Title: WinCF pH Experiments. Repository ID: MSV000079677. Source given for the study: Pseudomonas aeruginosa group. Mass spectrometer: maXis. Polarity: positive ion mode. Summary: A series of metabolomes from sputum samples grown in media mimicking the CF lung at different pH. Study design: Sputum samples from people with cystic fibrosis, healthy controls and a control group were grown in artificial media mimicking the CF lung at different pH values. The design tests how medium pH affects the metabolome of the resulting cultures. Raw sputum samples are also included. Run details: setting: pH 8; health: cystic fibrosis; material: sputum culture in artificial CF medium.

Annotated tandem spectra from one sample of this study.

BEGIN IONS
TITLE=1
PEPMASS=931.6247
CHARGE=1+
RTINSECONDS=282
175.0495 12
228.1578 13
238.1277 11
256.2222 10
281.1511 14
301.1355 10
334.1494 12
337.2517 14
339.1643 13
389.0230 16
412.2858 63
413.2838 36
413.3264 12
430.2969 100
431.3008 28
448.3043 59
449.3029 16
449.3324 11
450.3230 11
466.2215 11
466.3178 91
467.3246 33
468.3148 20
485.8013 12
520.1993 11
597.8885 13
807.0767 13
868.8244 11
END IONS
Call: Assigned ions: 466.3178 C26H44NO6+, 412.2858 C26H38NO3+. Composition C52H87N2O12+; not identified further.

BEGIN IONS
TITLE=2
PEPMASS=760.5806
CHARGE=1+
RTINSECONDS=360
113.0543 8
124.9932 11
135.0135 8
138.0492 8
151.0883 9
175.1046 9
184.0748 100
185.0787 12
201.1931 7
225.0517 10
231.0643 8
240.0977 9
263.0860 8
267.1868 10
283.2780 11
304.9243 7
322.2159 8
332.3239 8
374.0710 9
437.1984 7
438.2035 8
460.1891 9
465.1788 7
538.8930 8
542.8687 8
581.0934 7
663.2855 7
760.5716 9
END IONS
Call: Assigned ions: 240.0977 C8H19NO5P+, 231.0643 C13H11O4+, 225.0517 C7H14O6P+, 184.0748 C12H10NO+. [M+H]+ of PC 34:1, C42H82NO8P (rule-based lipid annotation). Sum composition; the individual chains are not resolved.

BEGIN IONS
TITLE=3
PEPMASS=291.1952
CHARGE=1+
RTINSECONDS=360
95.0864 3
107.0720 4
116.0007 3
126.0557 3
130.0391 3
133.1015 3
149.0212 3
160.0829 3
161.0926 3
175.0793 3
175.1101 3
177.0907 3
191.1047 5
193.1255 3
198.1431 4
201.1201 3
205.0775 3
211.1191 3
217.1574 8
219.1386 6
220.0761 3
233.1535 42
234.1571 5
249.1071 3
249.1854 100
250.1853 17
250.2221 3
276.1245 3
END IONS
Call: Fragment formulas: 249.1854 C16H25O2+, 233.1535 C15H21O2+, 219.1386 C14H19O2+, 217.1574 C15H21O+. Composition C18H27O3+; not identified further.
Possible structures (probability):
  COC(=O)CC(O)c1cc(C(C)(C)C)c(O)c(C(C)(C)C)c1 as [M+H-H2O]+: 8%
  1-(3,5-ditert-butyl-4-hydroxyphenyl)butane-1,3-dione, CC(=O)CC(=O)c1cc(C(C)(C)C)c(O)c(C(C)(C)C)c1 as [M+H]+: 5%
  none of these: 87%

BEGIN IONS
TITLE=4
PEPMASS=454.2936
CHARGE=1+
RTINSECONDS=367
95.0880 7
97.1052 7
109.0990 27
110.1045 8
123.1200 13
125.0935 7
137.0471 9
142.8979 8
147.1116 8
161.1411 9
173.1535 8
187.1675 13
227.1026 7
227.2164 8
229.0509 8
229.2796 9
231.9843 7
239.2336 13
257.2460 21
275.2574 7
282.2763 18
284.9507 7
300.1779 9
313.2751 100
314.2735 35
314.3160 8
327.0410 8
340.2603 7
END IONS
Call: Main product ions: 313.2751 C19H37O3+, 257.2460 C16H33O2+. Level 3: LPE 16:0 | C21H44NO7P | [M+H]+. The spectrum gives chain length, not branching or attachment site.

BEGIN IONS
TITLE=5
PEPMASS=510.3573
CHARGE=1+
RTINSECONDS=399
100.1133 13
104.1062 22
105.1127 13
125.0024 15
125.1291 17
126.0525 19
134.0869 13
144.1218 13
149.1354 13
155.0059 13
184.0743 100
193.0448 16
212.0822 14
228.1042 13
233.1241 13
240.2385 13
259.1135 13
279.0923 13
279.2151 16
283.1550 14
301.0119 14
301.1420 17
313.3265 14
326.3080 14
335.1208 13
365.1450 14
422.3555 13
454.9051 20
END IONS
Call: Assigned ions: 301.1420 C11H26O7P+, 104.1062 C5H14NO+. Lipid: LPC 17:0 (C25H52NO7P, [M+H]+). Branching and the place of the chain on the backbone are not determined.
